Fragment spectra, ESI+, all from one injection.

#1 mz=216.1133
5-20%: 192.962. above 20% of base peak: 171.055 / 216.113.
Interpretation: Ion C12H14N3O+, likely [M+H]+ of C12H13N3O; structure open. It comes off at 7.9 min.
Peak assignments: m/z 171.055 C10H7N2O+ | m/z 216.113 precursor

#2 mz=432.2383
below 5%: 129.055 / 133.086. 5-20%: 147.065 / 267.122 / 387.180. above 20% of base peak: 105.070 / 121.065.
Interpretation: Ion C24H34NO6+, likely [M+NH4]+ of C24H30O6; structure open. It comes off at 8.4 min.
Peak assignments: m/z 105.070 C8H9+ | m/z 121.065 C8H9O+ | m/z 129.055 C6H9O3+ | m/z 147.065 C6H11O4+ | m/z 267.122 C14H19O5+ | m/z 387.180 C22H27O6+

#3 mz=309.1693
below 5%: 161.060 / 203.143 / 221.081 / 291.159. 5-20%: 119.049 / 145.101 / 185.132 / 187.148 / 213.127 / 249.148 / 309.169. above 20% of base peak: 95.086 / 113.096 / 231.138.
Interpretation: Ion C17H25O5+, likely [M+H]+ of C17H24O5; structure open. It comes off at 9.2 min.
Peak assignments: m/z 95.086 C7H11+ | m/z 113.096 C7H13O+ | m/z 119.049 C8H7O+ | m/z 145.101 C11H13+ | m/z 161.060 C10H9O2+ | m/z 185.132 C14H17+ | m/z 187.148 C14H19+ | m/z 203.143 C14H19O+ | m/z 213.127 C15H17O+ | m/z 231.138 C15H19O2+ | m/z 249.148 C15H21O3+ | m/z 309.169 precursor

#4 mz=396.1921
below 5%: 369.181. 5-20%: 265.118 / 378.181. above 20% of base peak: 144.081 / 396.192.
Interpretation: Ion C22H26N3O4+, likely [M+H]+ of C22H25N3O4; structure open. It comes off at 8.9 min.
Peak assignments: m/z 144.081 C10H10N+ | m/z 265.118 C13H17N2O4+ | m/z 369.181 C21H25N2O4+ | m/z 378.181 C22H24N3O3+ | m/z 396.192 precursor

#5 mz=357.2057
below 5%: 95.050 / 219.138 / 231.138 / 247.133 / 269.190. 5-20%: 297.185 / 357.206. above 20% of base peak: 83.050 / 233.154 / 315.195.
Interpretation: The ion is C22H29O4+. It comes off at 9.2 min.
Peak assignments: m/z 83.050 C5H7O+ | m/z 95.050 C6H7O+ | m/z 233.154 C15H21O2+ | m/z 247.133 C15H19O3+ | m/z 297.185 C20H25O2+ | m/z 315.195 C20H27O3+ | m/z 357.206 precursor

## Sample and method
MS platform: Q Exactive HF
Preparation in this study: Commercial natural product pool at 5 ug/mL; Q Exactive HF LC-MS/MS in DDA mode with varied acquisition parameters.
Method: DDA, NCE 20
Material: commercial natural products pool
Dose: 5 ug/mL
Data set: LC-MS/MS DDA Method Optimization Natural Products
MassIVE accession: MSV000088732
